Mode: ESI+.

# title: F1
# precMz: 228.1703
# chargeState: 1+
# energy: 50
- {70.065, 0.70} [C4H8N+]
- {72.081, 0.94} [C4H10N+]
- {84.081, 0.58} [C5H10N+]
- {92.884, 0.33}
- {95.086, 0.38} [C7H11+]
- {99.093, 0.33}
- {127.087, 0.67} [C6H11N2O+]
- {139.013, 0.40}
- {157.171, 0.37}
- {159.117, 0.46}
- {211.145, 1.00} [C11H19N2O2+]
Annotation: Ion formula C11H22N3O2+; adduct and structure open. Eluted at 16.4 min.

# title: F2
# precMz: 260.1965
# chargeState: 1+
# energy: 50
- {84.081, 1.00} [C5H10N+]
- {86.097, 0.17} [C5H12N+]
- {129.103, 0.07} [C6H13N2O+]
- {130.086, 0.10} [C6H12NO2+]
- {147.112, 0.12} [C6H15N2O2+]
- {196.789, 0.06}
- {216.061, 0.06}
Annotation: [M+H]+, C12H25N3O3, CC(C)CC(NC(=O)C(N)CCCCN)C(=O)O, H-Lys-Leu-OH [level 2] The spectrum does not separate it from Lysyl-Isoleucine (CCC(C)C(NC(=O)C(N)CCCCN)C(=O)O). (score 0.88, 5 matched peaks). Eluted at 16.4 min.

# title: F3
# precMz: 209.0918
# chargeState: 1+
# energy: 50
- {70.065, 1.00} [C4H8N+]
- {84.044, 0.62} [C4H6NO+]
- {110.071, 0.23}
- {181.097, 0.30} [C9H13N2O2+]
- {184.973, 0.17}
- {192.076, 0.18}
Annotation: Ion formula C10H13N2O3+; adduct and structure open. Eluted at 16.4 min.
Ranked candidates: 1,7-diazatricyclo[7.3.0.03,7]dodecane-2,6,8-trione, O=C1C2CCC(=O)N2C(=O)C2CCCN12 as [M+H]+: 21%; Cyclo(Pro-Glu), O=C(O)CCC1NC(=O)C2CCCN2C1=O as [M+H-H2O]+: 10%; PyroGlu-Pro, O=C1CCC(C(=O)N2CCCC2C(=O)O)N1 as [M+H-H2O]+: 6%; other: 63%

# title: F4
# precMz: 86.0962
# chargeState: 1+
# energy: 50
- {41.038, 0.19} [C3H5+]
- {42.034, 0.02}
- {43.054, 0.16} [C3H7+]
- {44.049, 0.59} [C2H6N+]
- {57.057, 0.04}
- {58.065, 0.02}
- {69.033, 0.02}
- {69.070, 0.20} [C5H9+]
- {86.096, 1.00} [C5H12N+ (precursor)]
Annotation: Ion formula C5H12N+; adduct and structure open. May be an in-source fragment. Eluted at 16.5 min.

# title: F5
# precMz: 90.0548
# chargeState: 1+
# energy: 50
- {41.994, 0.03}
- {44.049, 1.00} [C2H6N+]
- {72.081, 0.10}
Annotation: Ion formula C3H8NO2+; adduct and structure open. Eluted at 16.5 min.
Ranked candidates for C3H7NO2 [M+H]+: Alanine, CC(N)C(=O)O: 34%; Sarcosine, CNCC(=O)O: 3%; beta-Alanine, NCCC(=O)O: 3%; other: 60%

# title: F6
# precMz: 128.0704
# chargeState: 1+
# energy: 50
- {55.054, 0.38} [C4H7+]
- {70.065, 0.14} [C4H8N+]
- {82.065, 1.00} [C5H8N+]
- {86.060, 0.11} [C4H8NO+]
- {100.075, 0.21} [C5H10NO+]
- {117.135, 0.10}
- {128.071, 0.38} [C6H10NO2+ (precursor)]
Annotation: Ion formula C6H10NO2+; adduct and structure open. Eluted at 16.5 min.

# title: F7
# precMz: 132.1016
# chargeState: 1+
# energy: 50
- {41.039, 0.05} [C3H5+]
- {44.049, 0.17} [C2H6N+]
- {56.049, 0.06}
- {57.033, 0.20}
- {58.029, 0.06}
- {68.050, 0.05}
- {69.070, 0.07} [C5H9+]
- {86.060, 0.07}
- {86.096, 1.00} [C5H12N+]
- {132.102, 0.04} [C6H14NO2+ (precursor)]
Annotation: Formula C6H13NO2, ion [M+H]+. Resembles Leucine (CC(C)CC(N)C(=O)O) but not peak for peak; possibly an isomer. Ambiguous: Norleucine (CCCCC(N)C(=O)O) fits too. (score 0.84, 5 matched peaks). Eluted at 16.5 min.

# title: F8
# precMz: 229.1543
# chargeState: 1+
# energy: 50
- {70.065, 1.00} [C4H8N+]
- {84.081, 0.03}
Annotation: Ion formula C11H21N2O3+; adduct and structure open. Eluted at 16.5 min.
Ranked candidates for C11H20N2O3 [M+H]+: Pro-ile, CCC(C)C(NC(=O)C1CCCN1)C(=O)O: 10%; other: 90%

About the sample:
Organism: Escherichia coli
Mass spectrometer: Thermo Orbitrap Exploris 240
Sample: strain: clinical isolate; material: culture supernatant; dose: 4x MIC; time: 0 h
Dataset: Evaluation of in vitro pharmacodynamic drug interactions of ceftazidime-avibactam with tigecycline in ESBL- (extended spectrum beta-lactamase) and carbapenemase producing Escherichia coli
